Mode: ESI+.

spec = Spectrum(id="F1", precursor=655.3298, precursor_charge="1+", MZ=np.array([142.051,183.113,187.107,199.107,205.097,211.110,215.106,227.102,231.136,232.135,284.126,314.172,328.151,329.159,332.178,381.175,397.208,425.204,426.208,445.230,514.252,540.260,558.278,559.281,560.278,653.250,655.329]), y=np.array([8,2,4,5,1,6,2,5,30,3,2,2,7,1,5,2,2,5,2,3,2,2,38,8,3,2,100]), ann=["C6H8NO3+","C9H15N2O2+","C8H15N2O3+","C9H15N2O3+","","C10H15N2O3+","","C10H15N2O4+","","C14H18NO2+","","C14H24N3O5+","C14H22N3O6+","","","","","","","C19H33N4O8+","","","C24H40N5O10+ (C5H7NO lost)","","C25H42N3O11+ (C4H5N3 lost)","","precursor"])
Interpretation: Ion C29H47N6O11+, likely [M+H]+ of C29H46N6O11; structure open. Likely class: Carboxylic acids and derivatives. tR 1.8 min.
Ranked candidates for C29H46N6O11 [M+H]+: CC(C)C(NC(=O)C1CC(O)CN1C(=O)C(NC(=O)C1CC(O)CN1C(=O)C1CC(O)CN1C(=O)C1CCCN1)C(C)O)C(=O)O (in silico): 16%; none of these: 84%

spec = Spectrum(id="F2", precursor=311.1608, precursor_charge="1+", MZ=np.array([84.080,86.096,116.070,125.047,126.092,128.108,130.087,140.070,141.073,154.084,166.088,180.069,180.102,195.113,224.128,267.170,269.151,270.152,292.128,293.146,294.137,309.151,309.198,311.160]), y=np.array([4,1,1,4,2,1,4,12,1,1,1,1,1,1,2,2,5,1,1,1,1,1,1,100]), ann=["C5H10N+","C5H12N+","C5H10NO2+ (C10H13NO3 lost)","C6H7NO2+•","C7H12NO+ (C8H11NO4 lost)","C7H14NO+ (C8H9NO4 lost)","C6H12NO2+ (C9H11NO3 lost)","C7H10NO2+ (C8H13NO3 lost)","","","C9H12NO2+ (C6H11NO3 lost)","","C10H14NO2+ (C5H9NO3 lost)","C10H15N2O2+ (C5H8O3 lost)","C12H18NO3+ (C3H5NO2 lost)","C14H23N2O3+ (CO2 lost)","C13H21N2O4+ (C2H2O lost)","","","","","","","precursor"])
Interpretation: Ion C15H23N2O5+, likely [M+H]+ of C15H22N2O5; structure open. Likely class: Carboxylic acids and derivatives. tR 1.8 min.
Ranked candidates for C15H22N2O5 [M+H]+: COc1cn(CCCCC(NC(C)=O)C(=O)O)c(C)cc1=O (in silico): 7%; CCc1c(O)c(=O)ccn1CCCCC(NC(C)=O)C(=O)O (in silico): 3%; none of these: 90%

spec = Spectrum(id="F3", precursor=211.1085, precursor_charge="1+", MZ=np.array([82.114,97.996,103.019,108.042,120.081,122.024,122.096,123.102,134.094,139.125,140.042,140.126,148.076,149.111,150.060,150.093,151.123,152.034,164.072,165.066,165.103,167.120,168.102,174.079,175.088,176.068,177.017,184.040,186.063,187.116,192.072,193.094,194.042,194.080,195.083,211.109]), y=np.array([2,2,2,4,11,11,27,3,2,8,3,3,4,2,3,8,2,10,3,2,3,15,3,2,4,3,2,2,2,2,2,2,2,7,3,100]), ann=["","","","","C8H10N+ (C2H5NO3 lost)","C6H4NO2+ (C4H11NO lost)","C8H12N+ (C2H3NO3 lost)","","","","","","C9H10NO+ (CH5NO2 lost)","","","","","C7H6NO3+ (C3H9N lost)","C9H10NO2+ (CH5NO lost)","C8H9N2O2+ (C2H6O lost)","C9H13N2O+ (CH2O2 lost)","","C9H14NO2+ (HNCO lost)","","","","","","","","","","","C10H12NO3+ (NH3 lost)","","precursor"])
Interpretation: Ion formula C10H15N2O3+; adduct and structure open. tR 1.9 min.

spec = Spectrum(id="F4", precursor=246.1704, precursor_charge="1+", MZ=np.array([84.080,85.028,85.062,86.096,87.102,98.094,112.087,114.057,115.057,120.083,132.079,132.104,133.063,144.046,147.108,156.083,158.063,160.105,162.055,163.059,167.072,170.061,173.130,184.073,185.113,186.085,187.096,188.079,191.108,201.107,209.117,219.118,229.098,230.082,236.038,246.170]), y=np.array([3,39,3,27,1,2,2,1,2,2,2,2,2,2,2,5,2,2,10,2,2,2,3,2,2,1,15,2,2,2,2,3,2,2,10,100]), ann=["C5H10N+ (C7H14O4 lost)","C4H5O2+ (C8H19NO2 lost)","","C5H12N+ (C7H12O4 lost)","","","","","","","","","","","","","","","","","","","","","","","C9H15O4+ (C3H9N lost)","","","","","","","","","precursor"])
Interpretation: Ion formula C12H24NO4+; adduct and structure open. tR 2.0 min.

spec = Spectrum(id="F5", precursor=162.0556, precursor_charge="1+", MZ=np.array([116.050,134.060,144.045,145.049,162.055]), y=np.array([5,6,11,1,100]), ann=["C8H6N+ (CH2O2 lost)","C8H8NO+ (CO lost)","C9H6NO+ (H2O lost)","","precursor"])
Interpretation: Ion formula C9H8NO2+; adduct and structure open. Likely class: Quinolines and derivatives. Possibly formed in the source. tR 2.0 min.

spec = Spectrum(id="F6", precursor=456.1870, precursor_charge="1+", MZ=np.array([114.067,120.079,121.065,122.062,132.062,136.075,140.072,158.029,158.082,162.058,176.092,180.101,192.101,200.087,208.062,218.108,227.072,236.119,258.097,276.109,277.109,295.156,298.115,300.123,318.116,336.131,337.132,337.177,356.172,419.185,437.195,438.179,439.191,453.197,454.215,456.188]), y=np.array([2,2,20,4,2,2,7,2,25,2,8,2,2,3,2,3,2,2,4,33,2,2,2,2,4,23,5,8,4,2,3,3,2,2,7,100]), ann=["C4H8N3O+","","","C4H9FNO2+","","","","","C7H12NO3+","C6H9FNO3+","","","","C13H11FN+","","C12H13FN3+","","","","C12H14N5O3+ (C8H9FN4 lost)","","","","","C18H13FN5+ (C2H10N4O3 lost)","","","","C18H22N5O3+ (C2HFN4 lost)","","","C20H21FN9O2+ (H2O lost)","","","","precursor"])
Interpretation: Formula only (level 4): C20H22FN9O3, [M+H]+. tR 2.1 min.

spec = Spectrum(id="F7", precursor=289.1394, precursor_charge="1+", MZ=np.array([86.096,88.042,112.088,116.070,129.069,129.102,130.053,130.123,132.102,140.070,148.064,156.079,157.099,158.045,158.102,167.104,183.097,189.122,196.052,201.124,225.123,227.148,229.098,243.135,243.168,247.129,253.146,254.117,257.094,270.132,271.127,274.158,287.109,287.147,287.178,289.141]), y=np.array([70,6,11,8,6,28,10,29,100,7,9,8,32,34,5,7,6,17,6,48,20,6,7,38,8,39,6,6,6,6,22,7,6,9,7,65]), ann=["C5H12N+","","","C5H10NO2+ (C7H11NO4 lost)","","C6H13N2O+ (C6H8O5 lost)","","C7H16NO+ (C5H5NO5 lost)","C6H14NO2+ (C6H7NO4 lost)","C7H10NO2+ (C5H11NO4 lost)","","","","C6H8NO4+ (C6H13NO2 lost)","","C5H15N2O4+ (C7H6O2 lost)","C5H15N2O5+ (C7H6O lost)","","","C9H17N2O3+ (C3H4O3 lost)","C11H17N2O3+ (CH2O2 + H2O lost)","","","C11H19N2O4+ (CH2O2 lost)","","C10H19N2O5+ (C2H2O lost)","","","","","C12H19N2O5+ (H2O lost)","","","","","precursor"])
Interpretation: Ion C12H21N2O6+, likely [M+H]+ of C12H20N2O6; structure open. Likely class: Carboxylic acids and derivatives. tR 2.2 min.

spec = Spectrum(id="F8", precursor=556.2971, precursor_charge="1+", MZ=np.array([126.054,130.087,173.127,209.091,213.124,214.128,227.102,245.109,316.178,326.171,344.183,345.185,376.125,441.235,553.252,554.180,554.258,554.288]), y=np.array([4,3,3,8,100,12,11,3,3,7,8,3,4,3,4,7,7,5]), ann=["C6H8NO2+","","","","C10H17N2O3+","","C10H15N2O4+","","","C15H24N3O5+","C15H26N3O6+","","","","","","",""])
Interpretation: Ion C25H42N5O9+, likely [M+H]+ of C25H41N5O9; structure open. tR 2.3 min.
Ranked candidates for C25H41N5O9 [M+H]+: CC(=O)NC(C(=O)NC(C(=O)NC(C(=O)N1CCCC1C(=O)N1CCCC1C(=O)O)C(C)C)C(C)O)C(C)O (in silico): 21%; none of these: 79%

spec = Spectrum(id="F9", precursor=506.1916, precursor_charge="1+", MZ=np.array([116.067,118.067,119.073,120.078,134.059,135.065,136.076,146.060,176.071,212.131,230.140,252.102,254.116,255.120,256.096,269.129,269.173,270.132,298.107,315.135,316.137,317.140,415.172,433.176,443.165,461.170,478.197,479.207,489.164,490.181,503.234,504.217,504.284,506.191]), y=np.array([4,4,13,4,4,3,23,6,4,3,3,12,12,4,3,38,4,10,12,100,19,3,5,11,4,11,25,5,12,4,4,6,3,90]), ann=["","","C8H9N+•","","","","C8H10NO+","C9H8NO+","","","","C16H14NO2+","","","","C16H17N2O2+","","","C17H16NO4+","C17H19N2O4+ (C10H9NO3 lost)","","","","C25H25N2O5+ (C2H3NO2 lost)","","C26H25N2O6+ (CH3NO lost)","C26H28N3O6+ (CO lost)","","C27H25N2O7+ (NH3 lost)","","","","","precursor"])
Interpretation: Ion C27H28N3O7+, likely [M+H]+ of C27H27N3O7; structure open. Likely class: Carboxylic acids and derivatives. tR 2.3 min.
Ranked candidates for C27H27N3O7 [M+H]+: NC1Cc2ccc(O)c(c2)Oc2ccc(cc2)CC(C(=O)O)NC(=O)C(Cc2ccc(O)cc2)NC1=O (in silico): 14%; NC1Cc2ccc(cc2)Oc2cc(ccc2O)CC(C(=O)O)N=C(O)C(Cc2ccc(O)cc2)N=C1O (in silico): 3%; none of these: 83%

spec = Spectrum(id="F10", precursor=269.1750, precursor_charge="1+", MZ=np.array([81.070,93.070,107.086,109.065,109.101,119.086,121.100,133.101,135.081,136.084,137.061,145.103,147.118,149.097,151.114,153.092,163.148,173.136,175.112,177.055,179.106,180.044,187.147,189.128,191.146,192.147,193.123,194.126,195.137,205.158,207.140,215.145,223.169,233.155,251.165,269.175]), y=np.array([4,3,3,2,3,2,2,7,6,2,3,2,6,3,3,2,4,5,6,3,6,2,3,2,6,2,6,4,2,5,6,4,2,15,15,100]), ann=["C6H9+ (C9H16O4 lost)","C7H9+ (C8H16O4 lost)","C8H11+ (C7H14O4 lost)","C7H9O+ (C8H16O3 lost)","C8H13+ (C7H12O4 lost)","C9H11+ (C6H14O4 lost)","","C10H13+ (C5H12O4 lost)","C9H11O+ (C6H14O3 lost)","","C8H9O2+ (C7H16O2 lost)","","","C10H13O+ (C5H12O3 lost)","","C9H13O2+ (C6H12O2 lost)","C12H19+ (C3H6O4 lost)","","C12H15O+ (C3H10O3 lost)","","C11H15O2+ (C4H10O2 lost)","","","C13H17O+ (C2H8O3 lost)","","","C12H17O2+ (C3H8O2 lost)","","C12H19O2+ (C3H6O2 lost)","C14H21O+ (CH2O2 + H2O lost)","C13H19O2+ (C2H6O2 lost)","","C14H23O2+ (CH2O2 lost)","C15H21O2+ (2 H2O lost)","C15H23O3+ (H2O lost)","precursor"])
Interpretation: Ion formula C15H25O4+; adduct and structure open. tR 2.3 min.

spec = Spectrum(id="F11", precursor=192.0660, precursor_charge="1+", MZ=np.array([128.050,132.045,133.102,146.061,147.064,174.056,175.058,192.066]), y=np.array([8,4,5,100,8,43,3,42]), ann=["C9H6N+ (CH2O2 + H2O lost)","","","C9H8NO+ (CH2O2 lost)","","C10H8NO2+ (H2O lost)","","precursor"])
Interpretation: Ion formula C10H10NO3+; adduct and structure open. Likely class: Indoles and derivatives. tR 2.4 min.

spec = Spectrum(id="F12", precursor=241.1078, precursor_charge="1+", MZ=np.array([97.992,107.093,117.071,119.085,123.119,126.056,126.124,127.053,134.015,135.080,138.067,140.110,149.099,155.079,159.059,159.080,161.051,163.034,177.061,177.093,181.087,182.095,186.074,187.055,187.073,194.042,195.101,196.100,205.089,209.116,218.150,223.095,223.130,227.130,230.097,241.107]), y=np.array([8,9,100,13,8,47,8,8,8,22,16,9,11,9,9,28,10,8,9,58,10,11,8,10,12,9,68,20,24,14,9,56,13,10,9,66]), ann=["","","C9H9+ (C3H8O5 lost)","C9H11+ (C3H6O5 lost)","","","","","","C9H11O+ (C3H6O4 lost)","C8H10O2+•","","","","","C11H11O+ (CH6O4 lost)","","","","C11H13O2+ (CH2O2 + H2O lost)","C10H13O3+ (C2H4O2 lost)","C10H14O3+•","","","","","C11H15O3+ (CH2O2 lost)","","","","","","","","","precursor"])
Interpretation: Ion formula C12H17O5+; adduct and structure open. tR 2.4 min.

spec = Spectrum(id="F13", precursor=209.1178, precursor_charge="1+", MZ=np.array([79.053,80.061,85.063,86.099,91.052,93.069,105.066,107.049,107.085,119.087,121.064,121.101,122.095,125.062,131.086,132.090,133.067,136.075,139.114,140.065,140.091,145.103,149.060,149.096,150.104,153.055,158.198,163.113,165.094,175.112,180.070,191.084,191.108,192.110,193.127,209.118]), y=np.array([2,2,2,2,2,6,2,2,9,4,7,12,2,4,28,4,2,2,2,2,2,13,3,22,3,4,2,13,5,2,2,2,10,3,2,100]), ann=["","","","","","C7H9+ (C5H8O3 lost)","","C7H7O+ (C5H10O2 lost)","C8H11+ (C4H6O3 lost)","","C8H9O+ (C4H8O2 lost)","C9H13+ (C3H4O3 lost)","","","C10H11+ (C2H6O3 lost)","","","","","","","C11H13+ (CH2O2 + H2O lost)","C9H9O2+ (C3H8O lost)","C10H13O+ (C2H4O2 lost)","C10H14O+•","C8H9O3+ (C4H8 lost)","","","","","","","C12H15O2+ (H2O lost)","","","precursor"])
Interpretation: Ion formula C12H17O3+; adduct and structure open. tR 2.5 min.

spec = Spectrum(id="F14", precursor=417.2022, precursor_charge="1+", MZ=np.array([123.044,124.048,165.055,235.144,236.129,237.131,250.145,251.149,253.156,254.158,415.192,417.203]), y=np.array([13,1,6,1,35,3,3,1,33,3,1,100]), ann=["C7H7O2+","","C9H9O3+","","C13H18NO3+ (C9H11NO3 lost)","","C14H20NO3+ (C8H9NO3 lost)","","C13H21N2O3+ (C9H8O3 lost)","","","precursor"])
Interpretation: Ion C22H29N2O6+, likely [M+H]+ of C22H28N2O6; structure open. tR 2.6 min.
Ranked candidates for C22H28N2O6 [M+H]+: O=C(CCc1ccc(O)c(O)c1)NCCCCNC(=O)CCc1ccc(O)c(O)c1 (in silico): 21%; O=C(CCc1ccc(O)cc1O)NCCCCNC(=O)CCc1ccc(O)cc1O: 4%; none of these: 75%

spec = Spectrum(id="F15", precursor=208.0975, precursor_charge="1+", MZ=np.array([86.100,100.076,107.086,120.082,121.068,123.035,123.085,125.061,127.075,131.046,131.086,133.101,147.081,148.115,149.095,150.110,162.061,162.091,162.127,163.094,163.110,166.087,167.071,168.051,168.097,173.105,175.117,177.061,177.098,184.111,185.117,187.145,190.085,191.058,192.043,208.097]), y=np.array([5,4,4,100,9,4,3,3,4,5,12,6,4,5,9,4,4,34,5,7,7,63,16,4,5,4,5,3,5,4,4,7,9,4,4,22]), ann=["","","","C8H10N+ (C3H4O3 lost)","","","","","","","C10H11+ (CH3NO3 lost)","C10H13+ (CHNO3 lost)","","","","","","C10H12NO+ (CH2O2 lost)","","","","C9H12NO2+ (C2H2O lost)","C9H11O3+ (C2H3N lost)","","","","","","","","","","C11H12NO2+ (H2O lost)","","","precursor"])
Interpretation: Ion C11H14NO3+, likely [M+H]+ of C11H13NO3; structure open. Likely class: Carboxylic acids and derivatives. tR 2.6 min.
Ranked candidates for C11H13NO3 [M+H]+: N-acetylphenylalanine, CC(=O)NC(Cc1ccccc1)C(=O)O: 25%; none of these: 75%

spec = Spectrum(id="F16", precursor=226.1446, precursor_charge="1+", MZ=np.array([76.040,81.072,84.054,107.088,109.101,110.105,123.045,123.117,124.077,124.122,145.099,149.062,151.113,152.113,155.121,158.082,165.022,167.070,168.077,170.082,171.085,177.057,180.138,207.102,208.136,209.080,226.145]), y=np.array([13,2,1,2,32,3,1,11,2,2,1,1,9,1,1,10,1,29,2,7,1,2,7,1,9,6,100]), ann=["C2H6NO2+ (C10H14O lost)","","","","C8H13+ (C4H7NO3 lost)","","","C9H15+ (C3H5NO3 lost)","C7H10NO+ (C5H10O2 lost)","","","","C10H15O+ (C2H5NO2 lost)","","","C7H12NO3+ (C5H8 lost)","","C9H11O3+ (C3H9N lost)","","C8H12NO3+ (C4H8 lost)","","","C11H18NO+ (CH2O2 lost)","","","","precursor"])
Interpretation: Ion formula C12H20NO3+; adduct and structure open. Likely class: Carboxylic acids and derivatives. tR 2.7 min.

spec = Spectrum(id="F17", precursor=380.2179, precursor_charge="1+", MZ=np.array([86.096,123.043,142.125,144.081,160.110,166.086,187.145,188.147,215.139,216.145,232.103,236.110,237.122,333.207,345.180,378.197]), y=np.array([10,3,10,6,4,4,100,10,74,9,4,11,4,3,4,11]), ann=["C5H12N+","","","C10H10N+","","","C9H19N2O2+ (C10H11NO3 lost)","","C10H19N2O3+ (C9H11NO2 lost)","","","","","","",""])
Interpretation: Ion C19H30N3O5+, likely [M+H]+ of C19H29N3O5; structure open. tR 2.7 min.

spec = Spectrum(id="F18", precursor=206.0818, precursor_charge="1+", MZ=np.array([115.048,118.065,120.080,130.066,131.066,132.080,133.083,142.065,143.073,144.080,146.061,160.076,161.082,166.087,170.062,188.045,188.072,189.073,206.082]), y=np.array([2,19,2,24,2,7,1,4,2,4,14,24,3,1,10,1,32,4,100]), ann=["","C8H8N+ from *c1c[nH]c2ccccc12","","C9H8N+ indolylmethyl (quinolinium)","","C9H10N+ from *Cc1c[nH]c2ccccc12","","C10H8N+ (CH2O2 + H2O lost)","","C10H10N+ (CH2O3 lost)","C9H8NO+ (C2H4O2 lost)","C10H10NO+ (CH2O2 lost)","","","C11H8NO+ (2 H2O lost)","","C11H10NO2+ (H2O lost)","","precursor"])
Interpretation: Indolelactic acid, C11H11NO3, [M+H]+, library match (level 2). SMILES O=C(O)C(O)Cc1c[nH]c2ccccc12. Belongs to Indoles and derivatives. tR 2.7 min.

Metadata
Species: Mus musculus
Acquired on: maXis
Preparation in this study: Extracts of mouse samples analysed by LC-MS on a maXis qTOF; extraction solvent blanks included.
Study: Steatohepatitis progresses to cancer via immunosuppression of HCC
